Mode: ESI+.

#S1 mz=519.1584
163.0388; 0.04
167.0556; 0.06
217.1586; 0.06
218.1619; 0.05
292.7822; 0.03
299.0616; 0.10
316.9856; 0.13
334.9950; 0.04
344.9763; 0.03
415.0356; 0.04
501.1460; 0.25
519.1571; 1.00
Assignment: Unknown. It comes off at 367 s.

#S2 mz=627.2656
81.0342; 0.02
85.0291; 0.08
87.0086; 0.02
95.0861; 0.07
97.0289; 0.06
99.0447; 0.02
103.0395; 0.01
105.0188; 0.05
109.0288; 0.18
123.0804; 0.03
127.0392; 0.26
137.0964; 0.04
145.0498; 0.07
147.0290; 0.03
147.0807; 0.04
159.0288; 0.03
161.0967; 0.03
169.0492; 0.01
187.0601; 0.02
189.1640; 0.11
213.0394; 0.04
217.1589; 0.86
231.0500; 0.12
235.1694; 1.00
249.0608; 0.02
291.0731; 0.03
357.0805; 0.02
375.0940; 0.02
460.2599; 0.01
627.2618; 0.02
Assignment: Ion formula C30H43O14+; adduct and structure open. Confidence 0.98. It comes off at 368 s.
Peaks:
85.0291: C4H5O2+
95.0861: C7H11+
97.0289: C5H5O2+
105.0188: C3H5O4+
109.0288: C6H5O2+
127.0392: C6H7O3+
145.0498: C6H9O4+
147.0807: C10H11O+
189.1640: C14H21+
213.0394: C9H9O6+
217.1589: C15H21O+
231.0500: C9H11O7+
235.1694: C15H23O2+
627.2618: C30H43O14+ (precursor)

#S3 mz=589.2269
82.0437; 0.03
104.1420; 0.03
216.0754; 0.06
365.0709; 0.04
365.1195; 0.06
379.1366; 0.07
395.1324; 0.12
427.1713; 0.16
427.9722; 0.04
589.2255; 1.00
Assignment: No confident match or formula. It comes off at 357 s.

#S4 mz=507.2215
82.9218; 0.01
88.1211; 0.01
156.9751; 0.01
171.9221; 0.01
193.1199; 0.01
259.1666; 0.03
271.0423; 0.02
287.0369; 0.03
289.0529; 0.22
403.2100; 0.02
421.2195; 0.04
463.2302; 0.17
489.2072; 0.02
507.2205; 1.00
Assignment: Ion C24H36NaO10+, likely [M+Na]+ of C24H36O10; structure open. Likely class: Prenol lipids. Confidence 0.97. It comes off at 361 s.
Peaks:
156.9751: C3H2NaO6+
193.1199: C10H18NaO2+
259.1666: C15H24NaO2+
271.0423: C9H12NaO8+
287.0369: C9H12NaO9+
289.0529: C9H14NaO9+
403.2100: C21H32NaO6+
421.2195: C21H34NaO7+ loss of C3H2O3
463.2302: C23H36NaO8+ loss of CO2
507.2205: C24H36NaO10+ (precursor)

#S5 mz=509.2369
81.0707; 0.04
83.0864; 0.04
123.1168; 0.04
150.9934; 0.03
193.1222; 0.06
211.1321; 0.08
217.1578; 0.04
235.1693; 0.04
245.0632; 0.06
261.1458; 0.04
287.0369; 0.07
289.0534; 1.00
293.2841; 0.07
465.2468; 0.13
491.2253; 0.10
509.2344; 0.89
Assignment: Ion C24H38NaO10+, likely [M+Na]+ of C24H38O10; structure open. Confidence 0.96. It comes off at 359 s.
Peaks:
193.1222: C12H17O2+
235.1693: C15H23O2+
245.0632: C8H14NaO7+
261.1458: C14H22NaO3+
287.0369: C9H12NaO9+
289.0534: C9H14NaO9+
293.2841: C20H37O+
465.2468: C23H38NaO8+ loss of CO2
491.2253: C24H36NaO9+ loss of H2O
509.2344: C24H38NaO10+ (precursor)

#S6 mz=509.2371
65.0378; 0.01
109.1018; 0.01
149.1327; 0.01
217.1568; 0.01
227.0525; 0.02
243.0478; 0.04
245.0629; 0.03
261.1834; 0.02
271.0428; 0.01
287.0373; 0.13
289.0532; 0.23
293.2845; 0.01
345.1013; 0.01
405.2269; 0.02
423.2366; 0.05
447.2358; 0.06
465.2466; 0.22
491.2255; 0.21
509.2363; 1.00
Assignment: Ion C24H38NaO10+, likely [M+Na]+ of C24H38O10; structure open. Confidence 0.99. It comes off at 366 s.
Peaks:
109.1018: C8H13+
149.1327: C11H17+
217.1568: C13H22NaO+
227.0525: C8H12NaO6+
243.0478: C8H12NaO7+
245.0629: C8H14NaO7+
261.1834: C15H26NaO2+
271.0428: C9H12NaO8+
287.0373: C9H12NaO9+
289.0532: C9H14NaO9+
293.2845: C20H37O+
423.2366: C21H36NaO7+ loss of C3H2O3
447.2358: C23H36NaO7+ loss of CH2O3
465.2466: C23H38NaO8+ loss of CO2
491.2255: C24H36NaO9+ loss of H2O
509.2363: C24H38NaO10+ (precursor)

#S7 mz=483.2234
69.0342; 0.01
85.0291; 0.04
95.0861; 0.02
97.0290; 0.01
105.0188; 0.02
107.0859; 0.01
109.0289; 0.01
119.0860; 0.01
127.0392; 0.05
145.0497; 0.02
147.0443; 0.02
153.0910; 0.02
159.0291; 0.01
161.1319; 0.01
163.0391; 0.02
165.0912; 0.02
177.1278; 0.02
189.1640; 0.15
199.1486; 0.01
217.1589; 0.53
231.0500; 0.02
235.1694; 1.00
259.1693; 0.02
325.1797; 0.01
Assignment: Ion formula C24H35O10+; adduct and structure open. Likely class: Prenol lipids. Confidence 0.99. It comes off at 358 s.
Peaks:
127.0392: C6H7O3+
189.1640: C14H21+
217.1589: C15H21O+
235.1694: C15H23O2+

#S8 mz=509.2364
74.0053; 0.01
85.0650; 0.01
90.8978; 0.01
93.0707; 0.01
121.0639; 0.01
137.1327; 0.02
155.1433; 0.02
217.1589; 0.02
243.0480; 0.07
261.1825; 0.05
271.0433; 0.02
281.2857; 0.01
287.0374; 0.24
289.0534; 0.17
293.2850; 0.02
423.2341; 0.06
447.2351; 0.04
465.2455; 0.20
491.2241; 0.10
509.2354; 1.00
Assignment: Ion C24H38NaO10+, likely [M+Na]+ of C24H38O10; structure open. Confidence 0.93. It comes off at 367 s.
Peaks:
85.0650: C5H9O+
93.0707: C7H9+
137.1327: C10H17+
155.1433: C10H19O+
217.1589: C15H21O+
243.0480: C8H12NaO7+
261.1825: C15H26NaO2+
271.0433: C9H12NaO8+
287.0374: C9H12NaO9+
289.0534: C9H14NaO9+
293.2850: C20H37O+
447.2351: C23H36NaO7+ loss of CH2O3
465.2455: C23H38NaO8+ loss of CO2
509.2354: C24H38NaO10+ (precursor)

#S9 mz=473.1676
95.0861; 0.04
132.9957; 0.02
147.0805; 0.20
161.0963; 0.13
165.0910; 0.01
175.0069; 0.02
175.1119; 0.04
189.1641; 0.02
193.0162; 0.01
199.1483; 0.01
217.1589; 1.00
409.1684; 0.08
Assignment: No confident match or formula. It comes off at 365 s.

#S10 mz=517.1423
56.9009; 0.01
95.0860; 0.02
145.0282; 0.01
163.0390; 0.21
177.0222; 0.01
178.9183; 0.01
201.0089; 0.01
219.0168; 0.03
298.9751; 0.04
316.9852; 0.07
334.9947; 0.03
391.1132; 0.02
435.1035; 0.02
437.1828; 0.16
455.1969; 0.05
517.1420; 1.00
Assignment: Unknown. It comes off at 361 s.

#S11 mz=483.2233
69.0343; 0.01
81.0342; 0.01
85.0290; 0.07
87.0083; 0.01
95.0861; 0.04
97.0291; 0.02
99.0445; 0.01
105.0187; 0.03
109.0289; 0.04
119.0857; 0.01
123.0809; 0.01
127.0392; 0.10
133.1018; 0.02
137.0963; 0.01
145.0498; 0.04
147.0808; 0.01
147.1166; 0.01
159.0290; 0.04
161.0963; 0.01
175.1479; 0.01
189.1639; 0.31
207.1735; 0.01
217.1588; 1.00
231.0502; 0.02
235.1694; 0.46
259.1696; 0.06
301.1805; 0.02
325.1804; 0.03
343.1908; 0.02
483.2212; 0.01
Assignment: Ion formula C24H35O10+; adduct and structure open. Likely class: Prenol lipids. Confidence 0.99. It comes off at 359 s.
Peaks:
85.0290: C4H5O2+
109.0289: C6H5O2+
127.0392: C6H7O3+
159.0290: C6H7O5+
189.1639: C14H21+
217.1588: C15H21O+
235.1694: C15H23O2+
259.1696: C17H23O2+
483.2212: C24H35O10+ (precursor)

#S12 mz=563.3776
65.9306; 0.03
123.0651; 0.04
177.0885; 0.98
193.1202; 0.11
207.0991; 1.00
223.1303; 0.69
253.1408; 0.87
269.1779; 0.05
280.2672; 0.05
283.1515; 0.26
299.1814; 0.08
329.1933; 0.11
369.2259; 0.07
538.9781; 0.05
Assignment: No confident match or formula. It comes off at 360 s.

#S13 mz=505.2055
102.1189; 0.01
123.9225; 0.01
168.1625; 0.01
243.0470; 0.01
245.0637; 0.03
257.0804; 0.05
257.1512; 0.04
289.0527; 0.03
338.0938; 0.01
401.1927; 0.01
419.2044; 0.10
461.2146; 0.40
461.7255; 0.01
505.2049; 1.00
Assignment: Ion C24H34NaO10+, likely [M+Na]+ of C24H34O10; structure open. Confidence 0.95. It comes off at 358 s.
Peaks:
245.0637: C8H14NaO7+
257.0804: C15H13O4+
257.1512: C15H22NaO2+
289.0527: C9H14NaO9+
419.2044: C21H32NaO7+ loss of C3H2O3
461.2146: C23H34NaO8+ loss of CO2
505.2049: C24H34NaO10+ (precursor)

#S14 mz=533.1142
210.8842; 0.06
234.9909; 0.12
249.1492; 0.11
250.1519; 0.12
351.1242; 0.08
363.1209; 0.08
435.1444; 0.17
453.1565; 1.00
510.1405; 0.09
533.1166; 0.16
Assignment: Unknown. It comes off at 358 s.

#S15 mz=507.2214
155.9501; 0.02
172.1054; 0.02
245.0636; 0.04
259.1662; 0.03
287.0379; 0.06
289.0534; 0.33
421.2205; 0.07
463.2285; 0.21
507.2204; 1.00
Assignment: Ion C24H36NaO10+, likely [M+Na]+ of C24H36O10; structure open. Likely class: Prenol lipids. Confidence 0.97. It comes off at 357 s.
Peaks:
245.0636: C8H14NaO7+
287.0379: C9H12NaO9+
289.0534: C9H14NaO9+
421.2205: C21H34NaO7+ loss of C3H2O3
507.2204: C24H36NaO10+ (precursor)

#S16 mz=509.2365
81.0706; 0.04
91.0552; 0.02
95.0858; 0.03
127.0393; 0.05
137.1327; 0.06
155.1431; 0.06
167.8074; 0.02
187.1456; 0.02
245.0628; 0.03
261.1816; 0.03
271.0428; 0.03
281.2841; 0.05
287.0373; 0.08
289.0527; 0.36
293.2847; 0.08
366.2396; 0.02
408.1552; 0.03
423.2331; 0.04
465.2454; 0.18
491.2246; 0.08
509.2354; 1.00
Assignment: Ion C24H38NaO10+, likely [M+Na]+ of C24H38O10; structure open. Confidence 0.92. It comes off at 369 s.
Peaks:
81.0706: C6H9+
91.0552: C7H7+
95.0858: C7H11+
127.0393: C6H7O3+
137.1327: C10H17+
155.1431: C10H19O+
245.0628: C8H14NaO7+
271.0428: C9H12NaO8+
287.0373: C9H12NaO9+
289.0527: C9H14NaO9+
293.2847: C20H37O+
465.2454: C23H38NaO8+ loss of CO2
491.2246: C24H36NaO9+ loss of H2O
509.2354: C24H38NaO10+ (precursor)

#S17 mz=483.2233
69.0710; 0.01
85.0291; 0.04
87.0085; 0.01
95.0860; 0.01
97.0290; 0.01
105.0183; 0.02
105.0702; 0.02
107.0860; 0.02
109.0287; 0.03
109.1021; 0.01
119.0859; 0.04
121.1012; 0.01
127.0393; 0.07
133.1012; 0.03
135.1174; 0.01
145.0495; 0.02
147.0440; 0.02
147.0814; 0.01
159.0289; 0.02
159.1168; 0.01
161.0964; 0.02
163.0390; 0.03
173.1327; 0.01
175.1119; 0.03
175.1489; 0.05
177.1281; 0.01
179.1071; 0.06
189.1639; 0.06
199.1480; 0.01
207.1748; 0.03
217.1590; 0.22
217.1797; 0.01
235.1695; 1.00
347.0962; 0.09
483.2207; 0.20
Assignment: Ion C24H35O10+, likely [M+H]+ of C24H34O10; structure open. Likely class: Prenol lipids. Confidence 0.93. It comes off at 363 s.
Peaks:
127.0393: C6H7O3+
175.1489: C13H19+
179.1071: C11H15O2+
189.1639: C14H21+
217.1590: C15H21O+
235.1695: C15H23O2+
483.2207: C24H35O10+ (precursor)

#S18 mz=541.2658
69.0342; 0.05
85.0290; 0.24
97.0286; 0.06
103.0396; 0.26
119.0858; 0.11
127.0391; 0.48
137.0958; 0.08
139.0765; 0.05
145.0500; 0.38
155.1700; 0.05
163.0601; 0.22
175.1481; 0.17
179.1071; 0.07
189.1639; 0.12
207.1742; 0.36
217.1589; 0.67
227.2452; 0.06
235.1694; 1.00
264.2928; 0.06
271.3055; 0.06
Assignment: Ion formula C27H41O11+; adduct and structure open. Likely class: Saccharolipids. Confidence 1.00. It comes off at 365 s.
Peaks:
69.0342: C4H5O+
85.0290: C4H5O2+
97.0286: C5H5O2+
103.0396: C4H7O3+
119.0858: C9H11+
127.0391: C6H7O3+
137.0958: C9H13O+
139.0765: C8H11O2+
145.0500: C6H9O4+
163.0601: C6H11O5+
175.1481: C13H19+
179.1071: C11H15O2+
189.1639: C14H21+
207.1742: C14H23O+
217.1589: C15H21O+
235.1694: C15H23O2+

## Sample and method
Species: Petasites hybridus
MS platform: Orbitrap Fusion
Setting: botanical garden, adult live plants
Material: leaf
Data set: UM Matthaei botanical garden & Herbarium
